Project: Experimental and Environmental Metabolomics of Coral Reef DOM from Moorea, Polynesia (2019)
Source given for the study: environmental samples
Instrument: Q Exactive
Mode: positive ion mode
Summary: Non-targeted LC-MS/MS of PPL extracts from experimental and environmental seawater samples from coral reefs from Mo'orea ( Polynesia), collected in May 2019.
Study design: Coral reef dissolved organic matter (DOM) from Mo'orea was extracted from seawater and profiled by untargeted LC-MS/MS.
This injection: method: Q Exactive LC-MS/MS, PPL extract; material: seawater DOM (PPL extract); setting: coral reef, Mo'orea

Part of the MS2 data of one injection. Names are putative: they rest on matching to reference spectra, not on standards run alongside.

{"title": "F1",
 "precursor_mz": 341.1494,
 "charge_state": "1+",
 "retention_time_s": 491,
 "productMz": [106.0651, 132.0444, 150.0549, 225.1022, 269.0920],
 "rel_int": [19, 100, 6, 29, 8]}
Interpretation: The ion is C19H21N2O4+.
Peak formulas, by exact mass: 269.0920 = C15H13N2O3+; 225.1022 = C14H13N2O+; 150.0549 = C8H8NO2+; 132.0444 = C8H6NO+; 106.0651 = C7H8N+

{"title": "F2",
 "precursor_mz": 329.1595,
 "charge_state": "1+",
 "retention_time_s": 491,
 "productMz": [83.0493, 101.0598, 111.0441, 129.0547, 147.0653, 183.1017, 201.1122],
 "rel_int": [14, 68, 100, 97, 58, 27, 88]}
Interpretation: The ion is C16H25O7+. May be an in-source fragment.
Peak formulas, by exact mass: 201.1122 = C10H17O4+; 183.1017 = C10H15O3+; 111.0441 = C6H7O2+; 101.0598 = C5H9O2+; 83.0493 = C5H7O+

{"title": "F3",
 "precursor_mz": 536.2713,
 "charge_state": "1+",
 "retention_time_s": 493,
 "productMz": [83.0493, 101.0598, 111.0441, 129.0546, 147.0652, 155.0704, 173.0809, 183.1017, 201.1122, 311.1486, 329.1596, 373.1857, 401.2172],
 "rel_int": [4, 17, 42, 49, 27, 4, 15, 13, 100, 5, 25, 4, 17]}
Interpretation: C24H42NO12+; most likely C24H38O12 as [M+NH4]+. No structure assigned.
Peak formulas, by exact mass: 401.2172 = C20H33O8+; 373.1857 = C18H29O8+; 329.1596 = C16H25O7+; 311.1486 = C16H23O6+; 201.1122 = C10H17O4+; 183.1017 = C10H15O3+; 173.0809 = C8H13O4+; 155.0704 = C8H11O3+; 111.0441 = C6H7O2+; 101.0598 = C5H9O2+

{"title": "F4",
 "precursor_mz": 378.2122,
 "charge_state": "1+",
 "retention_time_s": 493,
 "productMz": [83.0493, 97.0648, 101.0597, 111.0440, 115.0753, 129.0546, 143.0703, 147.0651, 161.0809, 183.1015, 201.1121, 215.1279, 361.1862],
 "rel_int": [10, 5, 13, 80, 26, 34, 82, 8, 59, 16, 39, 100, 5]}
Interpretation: C17H32NO8+; most likely C17H28O8 as [M+NH4]+. No structure assigned. Likely class: Carboxylic acids and derivatives.
Candidates for C17H28O8 [M+NH4]+, with the chance of each: 0.07 COC(=O)CCCCC(=O)OCCCCOC(=O)CCCCC(=O)O (in silico); 0.04 O=C(O)CCCCCC(=O)OCCCCOC(=O)CCCCC(=O)O (in silico); 0.89 something else
Peak formulas, by exact mass: 361.1862 = C17H29O8+; 215.1279 = C11H19O4+; 201.1121 = C10H17O4+; 183.1015 = C10H15O3+; 161.0809 = C7H13O4+; 143.0703 = C7H11O3+; 115.0753 = C6H11O2+; 111.0440 = C6H7O2+; 101.0597 = C5H9O2+; 97.0648 = C6H9O+; 83.0493 = C5H7O+

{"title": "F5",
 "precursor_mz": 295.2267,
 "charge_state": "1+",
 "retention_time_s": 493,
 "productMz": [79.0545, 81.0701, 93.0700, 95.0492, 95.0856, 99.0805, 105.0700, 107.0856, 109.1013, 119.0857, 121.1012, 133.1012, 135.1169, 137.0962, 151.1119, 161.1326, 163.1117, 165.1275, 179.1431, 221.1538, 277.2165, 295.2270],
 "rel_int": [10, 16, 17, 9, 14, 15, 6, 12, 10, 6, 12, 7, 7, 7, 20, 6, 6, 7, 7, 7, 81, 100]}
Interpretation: The ion is C18H31O3+. Likely class: Fatty Acyls.
Peak formulas, by exact mass: 295.2270 = precursor; 277.2165 = C18H29O2+; 221.1538 = C14H21O2+; 179.1431 = C12H19O+; 165.1275 = C11H17O+; 163.1117 = C11H15O+; 161.1326 = C12H17+; 151.1119 = C10H15O+; 137.0962 = C9H13O+; 135.1169 = C10H15+; 133.1012 = C10H13+; 121.1012 = C9H13+; 119.0857 = C9H11+; 109.1013 = C8H13+; 107.0856 = C8H11+; 105.0700 = C8H9+; 99.0805 = C6H11O+; 95.0856 = C7H11+; 95.0492 = C6H7O+; 93.0700 = C7H9+; 81.0701 = C6H9+; 79.0545 = C6H7+

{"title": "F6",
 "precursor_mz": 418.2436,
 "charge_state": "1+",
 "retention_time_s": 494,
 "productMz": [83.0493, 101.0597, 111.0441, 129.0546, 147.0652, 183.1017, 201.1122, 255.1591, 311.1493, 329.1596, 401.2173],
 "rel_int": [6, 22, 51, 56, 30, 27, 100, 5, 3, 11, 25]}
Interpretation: Tentative: (AA-BD)2 cylic (C20H32O8, [M+NH4]+), O=C1CCCCC(=O)OCCCCOC(=O)CCCCC(=O)OCCCCO1, or a close isomer.
Peak formulas, by exact mass: 401.2173 = C20H33O8+; 255.1591 = C14H23O4+; 201.1122 = C10H17O4+; 183.1017 = C10H15O3+; 111.0441 = C6H7O2+; 101.0597 = C5H9O2+; 83.0493 = C5H7O+

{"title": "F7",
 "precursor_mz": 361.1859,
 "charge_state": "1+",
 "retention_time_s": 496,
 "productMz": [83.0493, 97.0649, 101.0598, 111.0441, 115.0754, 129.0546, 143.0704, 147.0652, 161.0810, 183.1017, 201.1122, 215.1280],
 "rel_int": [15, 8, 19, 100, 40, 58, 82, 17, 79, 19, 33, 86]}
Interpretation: The ion is C17H29O8+.
Peak formulas, by exact mass: 215.1280 = C11H19O4+; 201.1122 = C10H17O4+; 183.1017 = C10H15O3+; 161.0810 = C7H13O4+; 143.0704 = C7H11O3+; 115.0754 = C6H11O2+; 111.0441 = C6H7O2+; 101.0598 = C5H9O2+; 97.0649 = C6H9O+; 83.0493 = C5H7O+

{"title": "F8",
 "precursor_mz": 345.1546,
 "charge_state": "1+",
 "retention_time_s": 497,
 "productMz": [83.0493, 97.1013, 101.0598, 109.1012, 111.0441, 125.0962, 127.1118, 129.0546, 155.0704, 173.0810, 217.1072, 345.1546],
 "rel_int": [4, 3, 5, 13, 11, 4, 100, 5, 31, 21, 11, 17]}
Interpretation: The ion is C16H25O8+.
Peak formulas, by exact mass: 345.1546 = precursor; 217.1072 = C10H17O5+; 173.0810 = C8H13O4+; 155.0704 = C8H11O3+; 127.1118 = C8H15O+; 125.0962 = C8H13O+; 111.0441 = C6H7O2+; 109.1012 = C8H13+; 101.0598 = C5H9O2+; 83.0493 = C5H7O+
